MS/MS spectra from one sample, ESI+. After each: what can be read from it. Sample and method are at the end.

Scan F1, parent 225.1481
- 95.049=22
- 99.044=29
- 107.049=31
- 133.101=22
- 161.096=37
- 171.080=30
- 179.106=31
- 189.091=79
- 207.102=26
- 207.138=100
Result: Ion C13H21O3+, likely [M+H]+ of C13H20O3; structure open. It comes off at 3.1 min.
Peaks:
  m/z 95.049 C6H7O+
  m/z 99.044 C5H7O2+
  m/z 107.049 C7H7O+
  m/z 133.101 C10H13+ loss of C3H8O3
  m/z 161.096 C11H13O+ loss of C2H8O2
  m/z 179.106 C11H15O2+ loss of C2H6O
  m/z 207.138 C13H19O2+ loss of H2O

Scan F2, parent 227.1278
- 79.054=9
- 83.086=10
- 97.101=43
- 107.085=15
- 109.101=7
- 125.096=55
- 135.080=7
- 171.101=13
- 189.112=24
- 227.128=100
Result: Ion formula C12H19O4+; adduct and structure open. It comes off at 3.0 min.
Peaks:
  m/z 79.054 C6H7+
  m/z 83.086 C6H11+
  m/z 97.101 C7H13+
  m/z 107.085 C8H11+
  m/z 109.101 C8H13+
  m/z 171.101 C9H15O3+ loss of C3H4O
  m/z 189.112 C9H17O4+ loss of C3H2
  m/z 227.128 C12H19O4+ precursor

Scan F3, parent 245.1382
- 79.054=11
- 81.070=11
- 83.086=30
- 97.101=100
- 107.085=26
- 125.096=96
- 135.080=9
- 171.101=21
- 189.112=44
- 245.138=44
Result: Level 3: related to the [M+H]+ ion of Diethyl 2-methyl-3-oxosuccinate, CCOC(=O)C(=O)C(C)C(=O)OCC, with +C3H6 (+42.0470 Da). Formula C12H20O5, [M+H]+. The link is tentative. It comes off at 3.0 min.
Peaks:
  m/z 79.054 C6H7+
  m/z 81.070 C6H9+
  m/z 83.086 C6H11+
  m/z 97.101 C7H13+
  m/z 107.085 C8H11+
  m/z 171.101 C9H15O3+ loss of C3H6O2
  m/z 189.112 C9H17O4+ loss of C3H4O
  m/z 245.138 C12H21O5+ precursor

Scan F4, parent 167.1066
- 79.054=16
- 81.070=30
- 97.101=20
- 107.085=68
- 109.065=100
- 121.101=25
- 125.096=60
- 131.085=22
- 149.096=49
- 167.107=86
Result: Ion formula C10H15O2+; adduct and structure open. It comes off at 3.0 min.
Peaks:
  m/z 79.054 C6H7+ loss of C4H8O2
  m/z 81.070 C6H9+ loss of C4H6O2
  m/z 97.101 C7H13+ loss of C3H2O2
  m/z 107.085 C8H11+ loss of C2H4O2
  m/z 109.065 C7H9O+ loss of C3H6O
  m/z 131.085 C10H11+ loss of 2 H2O
  m/z 149.096 C10H13O+ loss of H2O
  m/z 167.107 C10H15O2+ precursor

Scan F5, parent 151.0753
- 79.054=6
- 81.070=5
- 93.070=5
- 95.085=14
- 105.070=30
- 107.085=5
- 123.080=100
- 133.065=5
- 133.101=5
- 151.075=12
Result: Ion formula C9H11O2+; adduct and structure open. It comes off at 3.0 min.
Peaks:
  m/z 79.054 C6H7+ loss of C3H4O2
  m/z 81.070 C6H9+ loss of C3H2O2
  m/z 93.070 C7H9+ loss of C2H2O2
  m/z 95.085 C7H11+ loss of C2O2
  m/z 105.070 C8H9+ loss of CH2O2
  m/z 107.085 C8H11+ loss of CO2
  m/z 133.065 C9H9O+ loss of H2O
  m/z 151.075 C9H11O2+ precursor

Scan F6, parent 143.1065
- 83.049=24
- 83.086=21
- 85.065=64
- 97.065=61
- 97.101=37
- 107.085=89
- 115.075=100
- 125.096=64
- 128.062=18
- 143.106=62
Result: Ion C8H15O2+, likely [M+H]+ of C8H14O2; structure open. It comes off at 3.0 min.
Peaks:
  m/z 83.049 C5H7O+ loss of C3H8O
  m/z 83.086 C6H11+ loss of C2H4O2
  m/z 85.065 C5H9O+ loss of C3H6O
  m/z 97.065 C6H9O+ loss of C2H6O
  m/z 97.101 C7H13+ loss of CH2O2
  m/z 107.085 C8H11+ loss of 2 H2O
  m/z 115.075 C6H11O2+ loss of C2H4
  m/z 143.106 C8H15O2+ precursor

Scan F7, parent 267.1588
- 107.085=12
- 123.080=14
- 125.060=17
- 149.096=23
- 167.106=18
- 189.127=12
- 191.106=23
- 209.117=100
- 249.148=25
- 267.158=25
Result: Ion formula C15H23O4+; adduct and structure open. It comes off at 3.0 min.
Peaks:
  m/z 107.085 C8H11+
  m/z 125.060 C7H9O2+
  m/z 149.096 C10H13O+
  m/z 167.106 C10H15O2+
  m/z 189.127 C13H17O+ loss of C2H6O3
  m/z 191.106 C12H15O2+ loss of C3H8O2
  m/z 209.117 C12H17O3+ loss of C3H6O
  m/z 249.148 C15H21O3+ loss of H2O
  m/z 267.158 C15H23O4+ precursor

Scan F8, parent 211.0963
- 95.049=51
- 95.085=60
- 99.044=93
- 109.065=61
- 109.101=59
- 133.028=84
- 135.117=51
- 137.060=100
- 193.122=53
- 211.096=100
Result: Ion formula C11H15O4+; adduct and structure open. It comes off at 3.0 min.
Peaks:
  m/z 95.049 C6H7O+
  m/z 95.085 C7H11+
  m/z 99.044 C5H7O2+
  m/z 109.065 C7H9O+
  m/z 109.101 C8H13+
  m/z 133.028 C8H5O2+ loss of C3H10O2
  m/z 137.060 C8H9O2+ loss of C3H6O2
  m/z 211.096 C11H15O4+ precursor

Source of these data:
Study organism: Homo sapiens
Acquired on: Q Exactive
Sample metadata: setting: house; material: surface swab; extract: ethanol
Study: Homechem LCMS data
